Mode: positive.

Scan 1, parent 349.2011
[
107.083 (Intensität 16)
149.132 (Intensität 39) C11H17+
159.079 (Intensität 19) C11H11O+
173.131 (Intensität 44) C13H17+
177.054 (Intensität 33) C10H9O3+
195.064 (Intensität 32) C10H11O4+
201.127 (Intensität 100) C14H17O+
219.138 (Intensität 18) C14H19O2+
243.136 (Intensität 17) C16H19O2+
253.121 (Intensität 20) C17H17O2+ (loss of C3H12O3)
267.171 (Intensität 18) C19H23O+ (loss of CH6O4)
285.186 (Intensität 18)
295.169 (Intensität 59) C20H23O2+ (loss of 3 H2O)
313.179 (Intensität 56) C20H25O3+ (loss of 2 H2O)
]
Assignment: C20H29O5+; most likely C20H28O5 as [M+H]+. No structure assigned. tR 268 s.
Structure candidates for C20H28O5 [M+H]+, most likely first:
Isocohumulone, CC(C)=CCC(=O)C1(O)C(O)=C(C(=O)C(C)C)C(=O)C1CC=C(C)C (0.33)
CC(C)=CCC12CC(C(C)(C)O)C(C(=O)C(C(=O)C(C)C)=C1O)C2=O (0.08)
not listed (0.59)

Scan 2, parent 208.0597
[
92.052 (Intensität 2)
106.066 (Intensität 2)
107.047 (Intensität 1)
116.049 (Intensität 11) C8H6N+ (loss of C2H4O4)
119.050 (Intensität 1)
134.059 (Intensität 17) C8H8NO+ (loss of C2H2O3)
135.063 (Intensität 3)
144.043 (Intensität 25) C9H6NO+ (loss of CH2O2 + H2O)
145.052 (Intensität 1)
148.036 (Intensität 7)
162.054 (Intensität 100) C9H8NO2+ (loss of CH2O2)
163.057 (Intensität 5)
]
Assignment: C10H10NO4+; most likely C10H9NO4 as [M+H]+. No structure assigned. Likely class: Indoles and derivatives. tR 93 s.
Structure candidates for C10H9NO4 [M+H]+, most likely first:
2-(7-hydroxy-2-oxo-1,3-dihydroindol-3-yl)acetic acid, O=C(O)CC1C(=O)Nc2c(O)cccc21 (0.14)
2-(6-hydroxy-2-oxo-1,3-dihydroindol-3-yl)acetic acid, O=C(O)CC1C(=O)Nc2cc(O)ccc21 (0.05)
2-(5-hydroxy-2-oxo-1,3-dihydroindol-3-yl)acetic acid, O=C(O)CC1C(=O)Nc2ccc(O)cc21 (in silico) (0.03)
not listed (0.78)

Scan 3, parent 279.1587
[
119.083 (Intensität 3)
127.038 (Intensität 4)
131.086 (Intensität 5) C10H11+
137.025 (Intensität 5)
149.056 (Intensität 3)
155.033 (Intensität 100) C7H7O4+
156.035 (Intensität 4)
159.077 (Intensität 3)
163.075 (Intensität 7) C10H11O2+
177.091 (Intensität 5) C11H13O2+
187.073 (Intensität 8)
205.085 (Intensität 26) C12H13O3+ (loss of C4H10O)
206.085 (Intensität 3)
211.096 (Intensität 18) C11H15O4+ (loss of C5H8)
]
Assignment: C16H23O4+; most likely C16H22O4 as [M+H]+. No structure assigned. tR 255 s.
Structure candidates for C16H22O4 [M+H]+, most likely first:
CC(C)=CCC1=C(O)C(O)(CC=C(C)C)C(=O)CC1=O (0.44)
not listed (0.56)

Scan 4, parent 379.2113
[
149.059 (Intensität 13) C9H9O2+
175.075 (Intensität 28) C11H11O2+
203.069 (Intensität 100) C12H11O3+
217.124 (Intensität 15)
235.133 (Intensität 14)
237.148 (Intensität 27) C14H21O3+
241.121 (Intensität 24)
245.116 (Intensität 13) C15H17O3+
259.133 (Intensität 76) C16H19O3+
277.140 (Intensität 20) C16H21O4+
315.196 (Intensität 17) C20H27O3+ (loss of CH2O2 + H2O)
325.179 (Intensität 22) C21H25O3+ (loss of 3 H2O)
343.191 (Intensität 52)
344.194 (Intensität 14)
]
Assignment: C21H31O6+; most likely C21H30O6 as [M+H]+. No structure assigned. tR 280 s.

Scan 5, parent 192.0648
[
91.055 (Intensität 3)
104.047 (Intensität 3)
118.063 (Intensität 4)
128.048 (Intensität 55) C9H6N+ (loss of CH2O2 + H2O)
129.048 (Intensität 4)
132.043 (Intensität 19)
133.045 (Intensität 1)
135.043 (Intensität 3)
138.062 (Intensität 2)
146.015 (Intensität 1)
146.059 (Intensität 100) C9H8NO+ (loss of CH2O2)
147.062 (Intensität 8)
149.016 (Intensität 1)
149.084 (Intensität 1)
]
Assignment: C10H9NO3, seen as [M+H]+. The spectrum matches (2-oxo-2,3-dihydro-1H-indol-3-yl)acetic acid, O=C(O)CC1C(O)=Nc2ccccc21 (MSI level 2). Alternative with the same formula: 2-oxo-1,2,3,4-tetrahydroquinoline-4-carboxylic acid (O=C1CC(C(=O)O)c2ccccc2N1). Compound class: Indoles and derivatives. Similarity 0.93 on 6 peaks. tR 178 s.

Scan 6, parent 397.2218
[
203.069 (Intensität 66) C12H11O3+
217.122 (Intensität 16) C14H17O2+
231.137 (Intensität 11) C15H19O2+
237.147 (Intensität 27) C14H21O3+
241.121 (Intensität 19)
259.132 (Intensität 78)
260.136 (Intensität 13)
277.142 (Intensität 49) C16H21O4+
287.129 (Intensität 24)
315.195 (Intensität 14) C20H27O3+ (loss of CH6O4)
325.180 (Intensität 32) C21H25O3+ (loss of H8O4)
343.190 (Intensität 100) C21H27O4+ (loss of 3 H2O)
344.195 (Intensität 20)
361.200 (Intensität 34) C21H29O5+ (loss of 2 H2O)
]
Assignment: C21H33O7+; most likely C21H32O7 as [M+H]+. No structure assigned. tR 280 s.

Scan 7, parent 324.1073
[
117.031 (Intensität 12)
120.078 (Intensität 6)
145.027 (Intensität 75) C9H5O2+
146.029 (Intensität 5)
149.059 (Intensität 10) C9H9O2+
163.034 (Intensität 5)
177.054 (Intensität 100) C10H9O3+
178.058 (Intensität 11)
]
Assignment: Ion formula C15H18NO7+; adduct and structure open. tR 198 s.

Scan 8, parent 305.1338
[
137.070 (Intensität 40) C7H9N2O+
149.070 (Intensität 66) C8H9N2O+
161.070 (Intensität 31) C9H9N2O+
163.086 (Intensität 53) C9H11N2O+
173.070 (Intensität 27) C10H9N2O+
179.081 (Intensität 29) C9H11N2O2+
191.081 (Intensität 100) C10H11N2O2+
209.091 (Intensität 56) C10H13N2O3+ (loss of C2H8O4)
213.122 (Intensität 66)
227.101 (Intensität 86) C10H15N2O4+ (loss of C2H6O3)
233.091 (Intensität 31) C12H13N2O3+ (loss of H8O4)
269.112 (Intensität 26) C12H17N2O5+ (loss of 2 H2O)
287.123 (Intensität 37) C12H19N2O6+ (loss of H2O)
305.134 (Intensität 43) precursor
]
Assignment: Level 3: C12H20N2O7 | [M+H]+ | Deoxyfructosazine or isomer | C(O)(CO)C(O)Cc1cnc(C(O)C(O)C(O)CO)cn1. (Diazines). tR 19 s.

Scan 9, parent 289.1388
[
133.076 (Intensität 49) C8H9N2+
147.090 (Intensität 51) C9H11N2+
149.070 (Intensität 36) C8H9N2O+
163.085 (Intensität 62) C9H11N2O+
175.086 (Intensität 100) C10H11N2O+
189.101 (Intensität 77) C11H13N2O+
191.079 (Intensität 35) C10H11N2O2+ (loss of C2H10O4)
193.097 (Intensität 49) C10H13N2O2+ (loss of C2H8O4)
205.096 (Intensität 39) C11H13N2O2+ (loss of CH8O4)
217.096 (Intensität 87) C12H13N2O2+ (loss of H8O4)
235.107 (Intensität 51) C12H15N2O3+ (loss of 3 H2O)
253.118 (Intensität 37) C12H17N2O4+ (loss of 2 H2O)
271.128 (Intensität 60) C12H19N2O5+ (loss of H2O)
289.138 (Intensität 93) precursor
]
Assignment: C12H21N2O6+; most likely C12H20N2O6 as [M+H]+. No structure assigned. Likely class: Diazines. tR 21 s.
Structure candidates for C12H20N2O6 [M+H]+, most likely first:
4-[6-(2,3,4-trihydroxybutyl)pyrazin-2-yl]butane-1,2,3-triol, OCC(O)C(O)Cc1cncc(CC(O)C(O)CO)n1 (0.09)
4-[5-(2,3,4-trihydroxybutyl)pyrazin-2-yl]butane-1,2,3-triol, OCC(O)C(O)Cc1cnc(CC(O)C(O)CO)cn1 (in silico) (0.06)
not listed (0.85)

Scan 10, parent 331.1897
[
105.032 (Intensität 27) C7H5O+
149.059 (Intensität 100) C9H9O2+
150.062 (Intensität 10)
201.130 (Intensität 5)
205.084 (Intensität 5) C12H13O3+
229.120 (Intensität 5) C15H17O2+
243.102 (Intensität 10)
245.118 (Intensität 6)
257.116 (Intensität 8) C16H17O3+ (loss of C4H10O)
262.117 (Intensität 6)
263.128 (Intensität 5) C15H19O4+ (loss of C5H8)
275.127 (Intensität 7) C16H19O4+ (loss of C4H8)
313.181 (Intensität 6)
331.189 (Intensität 10) precursor
]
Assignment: Tentative composition C20H27O4+. tR 305 s.

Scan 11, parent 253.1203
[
84.044 (Intensität 10) C4H6NO+
85.028 (Intensität 7) C4H5O2+
107.048 (Intensität 100) C7H7O+
108.053 (Intensität 3)
127.039 (Intensität 2)
130.049 (Intensität 31) C5H8NO3+
145.057 (Intensität 5)
147.083 (Intensität 3)
162.079 (Intensität 4)
167.116 (Intensität 3)
175.086 (Intensität 3)
195.112 (Intensität 7) C10H15N2O2+ (loss of C2H2O2)
207.062 (Intensität 3)
253.119 (Intensität 4) precursor
]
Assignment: C12H17N2O4+; most likely C12H16N2O4 as [M+H]+. No structure assigned. Likely class: Carboxylic acids and derivatives. tR 26 s.
Structure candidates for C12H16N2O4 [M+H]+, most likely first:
NC(CCC(=O)NCc1ccc(O)cc1)C(=O)O (0.10)
NC(=O)CCC(NCc1ccc(O)cc1)C(=O)O (0.04)
not listed (0.86)

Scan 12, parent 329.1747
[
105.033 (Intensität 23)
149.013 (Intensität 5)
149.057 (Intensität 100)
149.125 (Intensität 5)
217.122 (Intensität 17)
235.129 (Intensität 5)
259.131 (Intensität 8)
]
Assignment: Not annotated. tR 220 s.

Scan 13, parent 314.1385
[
103.052 (Intensität 11)
105.033 (Intensität 25) C7H5O+
117.033 (Intensität 13) C8H5O+
121.063 (Intensität 65) C8H9O+
131.084 (Intensität 16) C10H11+
145.027 (Intensität 72) C9H5O2+
149.059 (Intensität 100) C9H9O2+
158.108 (Intensität 13) C12H14+•
159.083 (Intensität 10)
173.131 (Intensität 29) C13H17+
177.054 (Intensität 82) C10H9O3+
201.127 (Intensität 41) C14H17O+
225.129 (Intensität 9)
295.169 (Intensität 13)
]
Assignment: Ion formula C18H20NO4+; adduct and structure open. Likely class: Phenols. tR 267 s.

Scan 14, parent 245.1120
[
112.049 (Intensität 65)
120.067 (Intensität 34) C7H8N2+•
121.074 (Intensität 58)
123.055 (Intensität 27) C6H7N2O+
133.075 (Intensität 39) C8H9N2+
137.070 (Intensität 64) C7H9N2O+
145.075 (Intensität 40) C9H9N2+
149.070 (Intensität 100) C8H9N2O+ (loss of C2H8O4)
154.073 (Intensität 27) C7H10N2O2+•
161.070 (Intensität 34) C9H9N2O+ (loss of CH8O4)
163.086 (Intensität 40) C9H11N2O+ (loss of CH6O4)
167.081 (Intensität 95) C8H11N2O2+ (loss of C2H6O3)
191.080 (Intensität 33) C10H11N2O2+ (loss of 3 H2O)
209.093 (Intensität 26)
]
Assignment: C10H17N2O5+; most likely C10H16N2O5 as [M+H]+. No structure assigned. Likely class: Diazines. tR 21 s.

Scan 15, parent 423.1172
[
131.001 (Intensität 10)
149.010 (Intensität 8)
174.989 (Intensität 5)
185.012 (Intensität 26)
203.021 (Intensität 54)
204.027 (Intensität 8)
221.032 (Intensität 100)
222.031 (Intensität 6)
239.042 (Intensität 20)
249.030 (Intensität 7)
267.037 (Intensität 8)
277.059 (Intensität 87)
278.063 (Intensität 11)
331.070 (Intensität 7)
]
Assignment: No annotation. tR 92 s.

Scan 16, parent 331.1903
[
105.033 (Intensität 25) C7H5O+
131.086 (Intensität 6)
133.101 (Intensität 6) C10H13+
145.102 (Intensität 5)
149.059 (Intensität 100) C9H9O2+
150.062 (Intensität 8)
173.130 (Intensität 11)
177.054 (Intensität 15) C10H9O3+
195.065 (Intensität 8)
201.126 (Intensität 44) C14H17O+
225.126 (Intensität 7) C16H17O+
267.176 (Intensität 5)
295.170 (Intensität 7)
313.179 (Intensität 10) C20H25O3+ (loss of H2O)
]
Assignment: Ion formula C20H27O4+; adduct and structure open. tR 372 s.

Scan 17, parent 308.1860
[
91.055 (Intensität 4)
119.048 (Intensität 14) C8H7O+
121.064 (Intensität 3)
123.044 (Intensität 23) C7H7O2+
131.002 (Intensität 3)
136.075 (Intensität 100) C8H10NO+ tyrosine immonium
137.079 (Intensität 7)
147.043 (Intensität 10) C9H7O2+
149.010 (Intensität 4)
165.054 (Intensität 40) C9H9O3+ from *C(Cc1ccc(O)cc1)C(=O)O
182.080 (Intensität 14) C9H12NO3+ from *NC(Cc1ccc(O)cc1)C(=O)O
]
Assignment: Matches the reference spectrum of Tyr-C8:0. Formula C17H25NO4, ion [M+H]+, structure CCCCCCCC(=O)NC(Cc1ccc(O)cc1)C(=O)O. (Carboxylic acids and derivatives). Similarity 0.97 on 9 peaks. tR 318 s.

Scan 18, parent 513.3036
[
86.096 (Intensität 24) C5H12N+
127.051 (Intensität 10)
144.076 (Intensität 7) C5H10N3O2+
146.059 (Intensität 30) C9H8NO+
155.044 (Intensität 14) C6H7N2O3+
172.071 (Intensität 100) C6H10N3O3+
174.053 (Intensität 10) C10H8NO2+
199.177 (Intensität 6)
229.156 (Intensität 7)
257.161 (Intensität 27)
285.154 (Intensität 46) C12H21N4O4+
286.159 (Intensität 10)
337.105 (Intensität 8)
510.154 (Intensität 12)
]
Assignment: C23H41N6O7+; most likely C23H40N6O7 as [M+H]+. No structure assigned. Likely class: Polypeptides. tR 222 s.

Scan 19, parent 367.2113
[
173.132 (Intensität 28) C13H17+
195.065 (Intensität 29) C10H11O4+
201.126 (Intensität 66) C14H17O+
205.085 (Intensität 54) C12H13O3+
213.074 (Intensität 30) C10H13O5+
219.137 (Intensität 33) C14H19O2+
225.075 (Intensität 33) C11H13O5+
245.116 (Intensität 39)
253.122 (Intensität 26) C17H17O2+
257.116 (Intensität 68)
275.127 (Intensität 46)
295.169 (Intensität 39) C20H23O2+ (loss of H8O4)
313.180 (Intensität 100) C20H25O3+ (loss of 3 H2O)
331.189 (Intensität 66) C20H27O4+ (loss of 2 H2O)
]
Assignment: C20H31O6+; most likely C20H30O6 as [M+H]+. No structure assigned. tR 314 s.

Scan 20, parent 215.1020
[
107.060 (Intensität 22) C6H7N2+
108.067 (Intensität 45) C6H8N2+•
109.075 (Intensität 29) C6H9N2+
121.075 (Intensität 29) C7H9N2+ (loss of C2H6O4)
123.054 (Intensität 28) C6H7N2O+ (loss of C3H8O3)
124.063 (Intensität 90) C6H8N2O+•
125.070 (Intensität 52) C6H9N2O+ (loss of C3H6O3)
133.076 (Intensität 48) C8H9N2+ (loss of CH6O4)
135.055 (Intensität 17) C7H7N2O+ (loss of C2H8O3)
137.071 (Intensität 100) C7H9N2O+ (loss of C2H6O3)
149.070 (Intensität 27) C8H9N2O+ (loss of CH6O3)
151.086 (Intensität 23) C8H11N2O+ (loss of CH2O2 + H2O)
161.070 (Intensität 26) C9H9N2O+ (loss of 3 H2O)
179.081 (Intensität 23) C9H11N2O2+ (loss of 2 H2O)
]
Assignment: C9H15N2O4+; most likely C9H14N2O4 as [M+H]+. No structure assigned. Likely class: Diazines. tR 22 s.
Structure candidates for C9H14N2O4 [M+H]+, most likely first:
1-(6-methylpyrazin-2-yl)butane-1,2,3,4-tetrol, Cc1cncc(C(O)C(O)C(O)CO)n1 (0.21)
1-(5-methylpyrazin-2-yl)butane-1,2,3,4-tetrol, Cc1cnc(C(O)C(O)C(O)CO)cn1 (0.11)
not listed (0.68)

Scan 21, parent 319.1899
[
123.044 (Intensität 10) C7H7O2+
149.057 (Intensität 11)
153.051 (Intensität 24)
175.075 (Intensität 12) C11H11O2+
177.054 (Intensität 100) C10H9O3+
178.056 (Intensität 7)
189.129 (Intensität 8)
195.065 (Intensität 38) C10H11O4+
196.067 (Intensität 13)
233.116 (Intensität 5) C14H17O3+ (loss of C5H10O)
233.151 (Intensität 5)
245.117 (Intensität 9) C15H17O3+ (loss of C4H10O)
247.095 (Intensität 14) C14H15O4+ (loss of C5H12)
251.127 (Intensität 8) C14H19O4+ (loss of C5H8)
]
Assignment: C19H27O4+; most likely C19H26O4 as [M+H]+. No structure assigned. tR 348 s.

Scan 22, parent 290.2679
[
88.075 (Intensität 12) C4H10NO+
202.099 (Intensität 4)
242.247 (Intensität 100) C15H32NO+ (loss of CH4O2)
243.250 (Intensität 9)
288.292 (Intensität 4)
290.269 (Intensität 35) precursor
]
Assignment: Ion formula C16H36NO3+; adduct and structure open. tR 350 s.
Structure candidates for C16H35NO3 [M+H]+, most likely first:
N,N-bis(2-hydroxyethyl)dodecan-1-amine oxide, CCCCCCCCCCCC[N+]([O-])(CCO)CCO (0.30)
not listed (0.70)

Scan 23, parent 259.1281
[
84.081 (Intensität 60) C5H10N+
121.075 (Intensität 39) C7H9N2+
133.075 (Intensität 81) C8H9N2+
147.092 (Intensität 51) C9H11N2+
151.085 (Intensität 41) C8H11N2O+
163.086 (Intensität 100) C9H11N2O+ (loss of C2H8O4)
175.086 (Intensität 40) C10H11N2O+ (loss of CH8O4)
177.102 (Intensität 57) C10H13N2O+ (loss of CH6O4)
181.095 (Intensität 47) C9H13N2O2+ (loss of C2H6O3)
193.095 (Intensität 36) C10H13N2O2+ (loss of CH6O3)
195.112 (Intensität 40) C10H15N2O2+ (loss of CH2O2 + H2O)
205.096 (Intensität 93) C11H13N2O2+ (loss of 3 H2O)
223.108 (Intensität 44)
259.128 (Intensität 45) precursor
]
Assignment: C11H19N2O5+; most likely C11H18N2O5 as [M+H]+. No structure assigned. Likely class: Diazines. tR 23 s.
Structure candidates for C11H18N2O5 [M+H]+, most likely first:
4-[5-(2,3-dihydroxypropyl)pyrazin-2-yl]butane-1,2,3-triol, OCC(O)Cc1cnc(CC(O)C(O)CO)cn1 (0.19)
4-[6-(2,3-dihydroxypropyl)pyrazin-2-yl]butane-1,2,3-triol, OCC(O)Cc1cncc(CC(O)C(O)CO)n1 (0.19)
not listed (0.62)

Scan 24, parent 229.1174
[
109.077 (Intensität 17)
121.075 (Intensität 36) C7H9N2+
133.074 (Intensität 57) C8H9N2+ (loss of C2H8O4)
138.079 (Intensität 24) C7H10N2O+•
139.085 (Intensität 29) C7H11N2O+ (loss of C3H6O3)
142.085 (Intensität 70) C7H12NO2+ (loss of C3H5NO2)
145.075 (Intensität 26) C9H9N2+ (loss of CH8O4)
147.090 (Intensität 100) C9H11N2+ (loss of CH6O4)
151.085 (Intensität 42) C8H11N2O+ (loss of C2H6O3)
163.085 (Intensität 21) C9H11N2O+ (loss of CH6O3)
165.101 (Intensität 20) C9H13N2O+ (loss of CH2O2 + H2O)
175.086 (Intensität 39) C10H11N2O+ (loss of 3 H2O)
193.097 (Intensität 36) C10H13N2O2+ (loss of 2 H2O)
229.117 (Intensität 23) precursor
]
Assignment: C10H17N2O4+; most likely C10H16N2O4 as [M+H]+. No structure assigned. Likely class: Diazines. tR 26 s.

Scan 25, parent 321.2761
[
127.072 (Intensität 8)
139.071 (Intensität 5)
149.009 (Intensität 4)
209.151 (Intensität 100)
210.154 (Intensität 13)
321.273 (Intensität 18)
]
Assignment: Unassigned. tR 367 s.

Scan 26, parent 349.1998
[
149.131 (Intensität 21) C11H17+
173.132 (Intensität 52) C13H17+
177.054 (Intensität 24) C10H9O3+
195.064 (Intensität 25) C10H11O4+
201.126 (Intensität 100) C14H17O+
202.131 (Intensität 16)
225.126 (Intensität 20)
243.137 (Intensität 16) C16H19O2+
253.121 (Intensität 22) C17H17O2+ (loss of C3H12O3)
267.173 (Intensität 24) C19H23O+ (loss of CH6O4)
277.157 (Intensität 16) C20H21O+ (loss of H8O4)
285.184 (Intensität 19) C19H25O2+ (loss of CH2O2 + H2O)
295.168 (Intensität 59) C20H23O2+ (loss of 3 H2O)
313.179 (Intensität 71) C20H25O3+ (loss of 2 H2O)
]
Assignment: C20H29O5+; most likely C20H28O5 as [M+H]+. No structure assigned. tR 372 s.
Structure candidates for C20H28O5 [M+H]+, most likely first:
Isocohumulone, CC(C)=CCC(=O)C1(O)C(O)=C(C(=O)C(C)C)C(=O)C1CC=C(C)C (0.32)
CC(C)=CCC12CC(C(C)(C)O)C(C(=O)C(C(=O)C(C)C)=C1O)C2=O (0.08)
not listed (0.60)

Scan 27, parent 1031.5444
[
85.027 (Intensität 18) C4H5O2+
129.053 (Intensität 63) C6H9O3+
147.064 (Intensität 93) C6H11O4+
167.106 (Intensität 34) C10H15O2+
253.194 (Intensität 100) C19H25+
254.197 (Intensität 21)
271.206 (Intensität 67) C19H27O+
293.124 (Intensität 21)
397.311 (Intensität 23)
415.321 (Intensität 43)
725.374 (Intensität 30)
869.492 (Intensität 75)
870.496 (Intensität 44)
1031.543 (Intensität 97) precursor
]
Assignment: Ion formula C51H83O21+; adduct and structure open. Likely class: Steroids and steroid derivatives. tR 279 s.

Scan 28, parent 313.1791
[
105.033 (Intensität 30) C7H5O+
131.085 (Intensität 8) C10H11+
145.102 (Intensität 7)
149.012 (Intensität 7)
149.058 (Intensität 100) C9H9O2+
150.062 (Intensität 6)
173.133 (Intensität 16) C13H17+
201.127 (Intensität 29) C14H17O+
213.088 (Intensität 7)
225.125 (Intensität 12) C16H17O+ (loss of C4H8O2)
227.111 (Intensität 6)
253.118 (Intensität 7)
267.175 (Intensität 8)
295.165 (Intensität 11)
]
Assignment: Ion formula C20H25O3+; adduct and structure open. tR 372 s.

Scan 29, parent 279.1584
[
121.100 (Intensität 6) C9H13+
135.048 (Intensität 6)
135.079 (Intensität 9) C9H11O+
139.036 (Intensität 10)
155.032 (Intensität 100) C7H7O4+
161.094 (Intensität 6)
163.075 (Intensität 7) C10H11O2+
177.085 (Intensität 7)
187.075 (Intensität 6)
189.092 (Intensität 11)
195.098 (Intensität 5)
205.086 (Intensität 20) C12H13O3+ (loss of C4H10O)
207.102 (Intensität 9) C12H15O3+ (loss of C4H8O)
211.097 (Intensität 11)
]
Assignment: C16H23O4+; most likely C16H22O4 as [M+H]+. No structure assigned. tR 312 s.
Structure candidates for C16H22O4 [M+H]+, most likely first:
CC(C)=CCC1=C(O)C(O)(CC=C(C)C)C(=O)CC1=O (0.49)
not listed (0.51)

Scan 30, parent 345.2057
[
107.084 (Intensität 16) C8H11+
131.085 (Intensität 29) C10H11+
149.095 (Intensität 24) C10H13O+
149.132 (Intensität 26) C11H17+
159.079 (Intensität 26) C11H11O+
167.033 (Intensität 20) C8H7O4+
173.132 (Intensität 45) C13H17+
191.142 (Intensität 25) C13H19O+
201.126 (Intensität 100) C14H17O+
202.131 (Intensität 16)
209.080 (Intensität 20) C11H13O4+
219.102 (Intensität 15) C13H15O3+
261.149 (Intensität 12) C16H21O3+ (loss of C5H8O)
327.195 (Intensität 25) C21H27O3+ (loss of H2O)
]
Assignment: Ion formula C21H29O4+; adduct and structure open. tR 285 s.

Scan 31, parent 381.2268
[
201.127 (Intensität 41) C14H17O+
205.084 (Intensität 32) C12H13O3+
209.080 (Intensität 25) C11H13O4+
219.136 (Intensität 34) C14H19O2+
227.090 (Intensität 31) C11H15O5+
239.090 (Intensität 41) C12H15O5+
243.139 (Intensität 24)
261.147 (Intensität 44) C16H21O3+
271.132 (Intensität 34)
277.143 (Intensität 31) C16H21O4+
289.144 (Intensität 60)
309.185 (Intensität 21) C21H25O2+ (loss of H8O4)
327.194 (Intensität 100) C21H27O3+ (loss of 3 H2O)
345.205 (Intensität 84) C21H29O4+ (loss of 2 H2O)
]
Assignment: C21H33O6+; most likely C21H32O6 as [M+H]+. No structure assigned. tR 332 s.
Structure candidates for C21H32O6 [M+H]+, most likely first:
CC(C)CC(=O)C1=C(O)C2(O)C(CC3C(C)(C)C(C(C)(C)O)CC32O)C1=O (0.12)
CC(C)=CCC1C(=O)C(C(=O)CC(C)C)=C(O)C1(O)C(=O)CCC(C)(C)O (in silico) (0.05)
not listed (0.83)

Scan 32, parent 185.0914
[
93.045 (Intensität 29) C5H5N2+ (loss of C3H8O3)
94.054 (Intensität 14)
95.059 (Intensität 42) C5H7N2+ (loss of C3H6O3)
107.059 (Intensität 56) C6H7N2+ (loss of C2H6O3)
111.054 (Intensität 28) C5H7N2O+ (loss of C3H6O2)
119.059 (Intensität 53) C7H7N2+ (loss of CH6O3)
120.066 (Intensität 28)
121.075 (Intensität 100) C7H9N2+ (loss of CH2O2 + H2O)
123.054 (Intensität 27) C6H7N2O+ (loss of C2H6O2)
124.061 (Intensität 12)
131.059 (Intensität 24)
137.070 (Intensität 16) C7H9N2O+ (loss of CH4O2)
149.069 (Intensität 57) C8H9N2O+ (loss of 2 H2O)
167.081 (Intensität 17) C8H11N2O2+ (loss of H2O)
]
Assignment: C8H13N2O3+; most likely C8H12N2O3 as [M+H]+. No structure assigned. Likely class: Diazines. tR 24 s.
Structure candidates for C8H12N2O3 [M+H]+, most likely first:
4-pyrazin-2-ylbutane-1,2,3-triol, OCC(O)C(O)Cc1cnccn1 (0.49)
3-[3-(hydroxymethyl)pyrazin-2-yl]propane-1,2-diol, OCc1nccnc1CC(O)CO (0.04)
not listed (0.47)

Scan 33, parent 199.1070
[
107.060 (Intensität 14) C6H7N2+ (loss of C3H8O3)
108.068 (Intensität 32) C6H8N2+•
109.075 (Intensität 65) C6H9N2+ (loss of C3H6O3)
121.075 (Intensität 65) C7H9N2+ (loss of C2H6O3)
122.082 (Intensität 16) C4H12NO3+ (loss of C5H3N)
125.069 (Intensität 19) C6H9N2O+ (loss of C3H6O2)
133.075 (Intensität 64) C8H9N2+ (loss of CH6O3)
134.078 (Intensität 9)
135.091 (Intensität 100) C8H11N2+ (loss of CH2O2 + H2O)
137.069 (Intensität 24)
145.075 (Intensität 22) C9H9N2+ (loss of 3 H2O)
151.086 (Intensität 13) C8H11N2O+ (loss of CH4O2)
163.086 (Intensität 59) C9H11N2O+ (loss of 2 H2O)
199.106 (Intensität 10) precursor
]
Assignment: C9H15N2O3+; most likely C9H14N2O3 as [M+H]+. No structure assigned. Likely class: Diazines. tR 25 s.
Structure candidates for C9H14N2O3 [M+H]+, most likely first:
2-Methyl-3-(2',3',4'-trihydroxybutyl)pyrazine, Cc1nccnc1CC(O)C(O)CO (0.36)
4-(6-methylpyrazin-2-yl)butane-1,2,3-triol, Cc1cncc(CC(O)C(O)CO)n1 (0.17)
not listed (0.47)

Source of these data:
Source given for the study: food metagenome
Acquired on: maXis
Material: beverage
Extract: ethanol-water (9:1)
Food category: beverage_alcoholic
Method: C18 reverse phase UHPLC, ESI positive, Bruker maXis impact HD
Setting: liquid
Data set: GFOP - Food - Beverage - Data set 1
